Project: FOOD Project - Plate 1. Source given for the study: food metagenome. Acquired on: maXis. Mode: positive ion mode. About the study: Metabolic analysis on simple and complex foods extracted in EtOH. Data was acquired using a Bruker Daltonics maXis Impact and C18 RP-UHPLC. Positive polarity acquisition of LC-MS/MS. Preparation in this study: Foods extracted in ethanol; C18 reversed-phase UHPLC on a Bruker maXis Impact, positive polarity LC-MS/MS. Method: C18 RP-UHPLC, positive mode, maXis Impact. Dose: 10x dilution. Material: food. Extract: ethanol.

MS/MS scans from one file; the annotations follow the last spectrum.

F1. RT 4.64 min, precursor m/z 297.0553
158.9758  999 <C7H5Cl2+>
160.9734  514
297.0561  250 <precursor>
176.0381  210 <C11H9Cl+•>
255.0092  189 <C11H9Cl2N2O+ (loss of C3H6)>
172.9915  161 <C8H7Cl2+>
109.0763  149 <C6H9N2+>
174.9873  147
200.9872  136 <C9H7Cl2O+ (loss of C5H8N2)>
81.0461  83
257.0061  71
202.9845  64
159.9798  48
178.0373  47
141.0694  33 <C11H9+>
69.0459  32
F2. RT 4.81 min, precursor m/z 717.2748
717.2736  999 <precursor>
555.2208  472 <C28H36NaO10+>
657.2543  123
556.2259  99
613.2666  94 <C33H41O11+>
658.2592  53
614.2630  37
557.2380  27
177.0537  26 <C10H9O3+>
F3. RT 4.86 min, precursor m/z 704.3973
306.1460  999
686.3885  695 <C34H52N7O8+ (loss of H2O)>
591.3157  608
573.3056  596
318.1788  544
704.3967  480 <precursor>
668.3794  404 <C34H50N7O7+ (loss of 2 H2O)>
419.2277  380
284.1974  350 <C14H26N3O3+>
555.2949  347
563.3175  339 <C27H43N6O7+>
687.3920  337
256.1305  322 <C12H14N7+>
407.1928  317 <C19H27N4O6+>
520.2791  317
478.2301  291 <C22H32N5O7+>
86.0971  273 <C5H12N+>
391.2318  272
460.2215  251 <C24H32N2O7+•>
221.1305  243
120.0809  239 <C8H10N+>
249.1248  236 <C16H15N3+•>
401.2204  231 <C23H31NO5+•>
389.1822  224
502.2647  218 <C25H36N5O6+>
676.4071  218
185.0937  216 <C11H11N3+•>
205.0953  209
431.2650  209
585.3418  204
484.2562  202
472.2584  200
547.2922  199
514.3008  198
238.1189  196 <C11H16N3O3+>
307.1475  194
F4. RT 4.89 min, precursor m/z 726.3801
726.3817  999 <precursor>
177.0530  117
371.6783  63
708.3708  37 <C34H51N7NaO8+ (loss of H2O)>
682.3486  37
163.0375  20 <C7H5N3O2+•>
F5. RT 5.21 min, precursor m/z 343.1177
313.0706  999 <C17H13O6+ (loss of C2H6)>
343.1172  382 <precursor>
314.0740  186
328.0936  105 <C18H16O6+•>
285.0753  81 <C16H13O5+ (loss of C3H6O)>
181.0130  43 <C8H5O5+>
315.0755  34

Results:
F1 (297.0553): [M+H]+ of imazalil (C14H14Cl2N2O); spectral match. C=CCOC(Cn1ccnc1)c1ccc(Cl)cc1Cl
F2 (717.2748): Ion C34H46NaO15+, likely [M+Na]+ of C34H46O15; structure open. Estimated probability 0.97.
Ranked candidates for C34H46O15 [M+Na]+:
Nomilin glucoside, CC(=O)OC1CC(=O)OC(C)(C)C2CC(=O)C3(C)C(CCC(C)(C(OC4OC(CO)C(O)C(O)C4O)c4ccoc4)C34OC4C(=O)O)C12C: 23%
CC(=O)OC(CC(=O)O)C1(C)C(C(C)(C)OC2OC(CO)C(O)C(O)C2O)CC(=O)C2(C)C1CCC1(C)C(c3ccoc3)OC(=O)C3OC312: 4%
not listed: 73%
F3 (704.3973): Ion C34H54N7O9+, likely [M+H]+ of C34H53N7O9; structure open.
F4 (726.3801): Ion C34H53N7NaO9+, likely [M+Na]+ of C34H53N7O9; structure open. Another ion of the same compound would help confirm this. Estimated probability 0.92.
F5 (343.1177): C19H18O6, seen as [M+H]+. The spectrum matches 6-Demethoxytangeretin, COc1ccc(-c2cc(=O)c3c(OC)cc(OC)c(OC)c3o2)cc1 (MSI level 2).
